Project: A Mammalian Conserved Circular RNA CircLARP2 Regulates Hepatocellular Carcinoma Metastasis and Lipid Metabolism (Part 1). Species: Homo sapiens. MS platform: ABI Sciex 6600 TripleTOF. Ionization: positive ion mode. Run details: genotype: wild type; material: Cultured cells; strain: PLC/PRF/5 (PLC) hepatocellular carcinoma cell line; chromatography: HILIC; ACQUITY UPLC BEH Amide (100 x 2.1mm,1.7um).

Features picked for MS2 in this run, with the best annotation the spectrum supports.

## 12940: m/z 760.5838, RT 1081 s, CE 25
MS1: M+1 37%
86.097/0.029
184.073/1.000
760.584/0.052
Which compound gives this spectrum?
C42H83NO8P+; most likely C42H82NO8P as [M+H]+. No structure assigned. Estimated probability 0.94.
Annotated peaks: 184.073: C5H15NO4P+; 760.584: precursor

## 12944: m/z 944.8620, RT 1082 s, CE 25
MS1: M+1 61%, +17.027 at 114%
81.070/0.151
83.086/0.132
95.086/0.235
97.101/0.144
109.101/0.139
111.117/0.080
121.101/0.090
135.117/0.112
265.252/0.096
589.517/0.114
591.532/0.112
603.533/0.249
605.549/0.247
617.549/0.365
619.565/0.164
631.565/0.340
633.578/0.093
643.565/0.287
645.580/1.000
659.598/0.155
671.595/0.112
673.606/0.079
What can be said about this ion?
triacylglycerol; TG 57:3; C60H110O6; [M+NH4]+.
Annotated peaks: 81.070: C6H9+; 83.086: C6H11+; 95.086: C7H11+; 97.101: C7H13+; 109.101: C8H13+; 111.117: C8H15+; 121.101: C9H13+; 135.117: C10H15+; 265.252: C18H33O+; 619.565: C40H75O4+; 631.565: C41H75O4+; 643.565: C42H75O4+; 645.580: C42H77O4+; 659.598: C43H79O4+

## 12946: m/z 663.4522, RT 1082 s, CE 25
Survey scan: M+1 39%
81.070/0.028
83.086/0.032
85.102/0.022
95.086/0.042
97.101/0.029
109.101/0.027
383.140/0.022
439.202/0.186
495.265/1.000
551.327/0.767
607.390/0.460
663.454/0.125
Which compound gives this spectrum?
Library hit: Tris(2,4-di-tert-butylphenyl)phosphate; C42H63O4P; [M+H]+; CC(C)(C)c1ccc(OP(=O)(Oc2ccc(C(C)(C)C)cc2C(C)(C)C)Oc2ccc(C(C)(C)C)cc2C(C)(C)C)c(C(C)(C)C)c1.
Annotated peaks: 439.202: C26H32O4P+; 495.265: C30H40O4P+; 551.327: C34H48O4P+; 607.390: C38H56O4P+ (loss of C4H8); 663.454: precursor

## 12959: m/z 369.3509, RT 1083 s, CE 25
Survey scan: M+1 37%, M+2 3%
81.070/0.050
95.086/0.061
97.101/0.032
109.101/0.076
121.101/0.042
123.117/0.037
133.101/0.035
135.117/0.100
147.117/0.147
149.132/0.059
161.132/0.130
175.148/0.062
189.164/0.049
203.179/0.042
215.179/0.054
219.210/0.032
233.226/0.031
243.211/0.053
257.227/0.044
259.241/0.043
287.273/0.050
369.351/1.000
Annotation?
Ion formula C27H45+; adduct and structure open. Class: Steroids and steroid derivatives. May be an in-source fragment. Estimated probability 1.00.
Annotated peaks: 81.070: C6H9+; 95.086: C7H11+; 97.101: C7H13+; 109.101: C8H13+; 121.101: C9H13+; 123.117: C9H15+; 133.101: C10H13+; 135.117: C10H15+; 147.117: C11H15+; 149.132: C11H17+; 161.132: C12H17+; 175.148: C13H19+; 189.164: C14H21+; 203.179: C15H23+; 215.179: C16H23+; 219.210: C16H27+; 233.226: C17H29+; 243.211: C18H27+; 257.227: C19H29+; 259.241: C19H31+; 287.273: C21H35+ (loss of C6H10); 369.351: precursor

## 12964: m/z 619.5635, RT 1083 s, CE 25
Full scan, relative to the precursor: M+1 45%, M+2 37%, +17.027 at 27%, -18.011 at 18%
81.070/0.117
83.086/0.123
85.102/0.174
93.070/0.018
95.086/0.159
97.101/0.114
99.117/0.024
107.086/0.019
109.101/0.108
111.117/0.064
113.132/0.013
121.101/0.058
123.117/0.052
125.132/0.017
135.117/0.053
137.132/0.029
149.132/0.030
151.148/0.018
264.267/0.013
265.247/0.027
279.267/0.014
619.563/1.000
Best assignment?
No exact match. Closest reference: DG 34:1 ([M+H-H2O]+ 577.5190), shifted by +42.0470 (+C3H6). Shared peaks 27, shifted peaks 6. That gives C40H75O4+. Likely change: C3H6 more (longer chain). The formula is firmer than the structure. Co-elutes with 12944, which gives this ion as a fragment: possibly formed in the source.
Annotated peaks: 81.070: C6H9+; 83.086: C6H11+; 85.102: C6H13+; 93.070: C7H9+; 95.086: C7H11+; 97.101: C7H13+; 99.117: C7H15+; 107.086: C8H11+; 109.101: C8H13+; 111.117: C8H15+; 113.132: C8H17+; 121.101: C9H13+; 123.117: C9H15+; 125.132: C9H17+; 135.117: C10H15+; 137.132: C10H17+; 149.132: C11H17+; 151.148: C11H19+; 619.563: precursor

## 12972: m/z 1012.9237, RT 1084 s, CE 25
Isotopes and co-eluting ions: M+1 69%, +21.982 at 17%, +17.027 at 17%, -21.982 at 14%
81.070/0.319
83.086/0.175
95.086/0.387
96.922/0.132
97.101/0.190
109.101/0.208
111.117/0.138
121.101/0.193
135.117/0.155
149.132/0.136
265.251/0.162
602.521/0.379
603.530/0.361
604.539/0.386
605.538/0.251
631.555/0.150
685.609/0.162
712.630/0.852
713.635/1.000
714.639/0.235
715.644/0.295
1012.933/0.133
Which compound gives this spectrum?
Ion formula C65H122NO6+; adduct and structure open. Estimated probability 0.92.
Annotated peaks: 81.070: C6H9+; 83.086: C6H11+; 95.086: C7H11+; 97.101: C7H13+; 109.101: C8H13+; 111.117: C8H15+; 121.101: C9H13+; 135.117: C10H15+; 149.132: C11H17+; 605.538: C38H71NO4+•; 631.555: C40H73NO4+•; 713.635: C46H83NO4+•; 1012.933: precursor

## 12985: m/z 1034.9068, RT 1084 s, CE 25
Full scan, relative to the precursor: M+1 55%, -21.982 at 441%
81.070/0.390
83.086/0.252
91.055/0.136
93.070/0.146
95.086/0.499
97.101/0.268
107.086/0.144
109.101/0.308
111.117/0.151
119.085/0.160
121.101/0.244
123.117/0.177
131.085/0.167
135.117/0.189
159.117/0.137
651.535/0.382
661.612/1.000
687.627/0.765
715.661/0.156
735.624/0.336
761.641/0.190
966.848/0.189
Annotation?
C67H120NO6+; most likely C67H116O6 as [M+NH4]+. No structure assigned. Estimated probability 0.92.
Annotated peaks: 81.070: C6H9+; 83.086: C6H11+; 91.055: C7H7+; 93.070: C7H9+; 95.086: C7H11+; 97.101: C7H13+; 107.086: C8H11+; 109.101: C8H13+; 111.117: C8H15+; 119.085: C9H11+; 121.101: C9H13+; 123.117: C9H15+; 131.085: C10H11+; 135.117: C10H15+; 159.117: C12H15+; 651.535: C43H71O4+; 661.612: C43H81O4+; 687.627: C45H83O4+; 715.661: C47H87O4+; 966.848: C62H112NO6+ (loss of C5H8)

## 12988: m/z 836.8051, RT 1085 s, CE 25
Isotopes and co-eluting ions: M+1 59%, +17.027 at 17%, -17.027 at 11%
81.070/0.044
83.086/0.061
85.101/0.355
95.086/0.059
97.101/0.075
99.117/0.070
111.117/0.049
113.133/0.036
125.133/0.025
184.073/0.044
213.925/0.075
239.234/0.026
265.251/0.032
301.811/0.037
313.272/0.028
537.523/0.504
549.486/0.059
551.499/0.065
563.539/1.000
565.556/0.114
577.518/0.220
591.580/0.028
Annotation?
C53H106NO5+; most likely C53H102O5 as [M+NH4]+. No structure assigned. Estimated probability 0.98.
Annotated peaks: 81.070: C6H9+; 83.086: C6H11+; 85.101: C6H13+; 95.086: C7H11+; 97.101: C7H13+; 99.117: C7H15+; 111.117: C8H15+; 563.539: C37H71O3+; 565.556: C37H73O3+
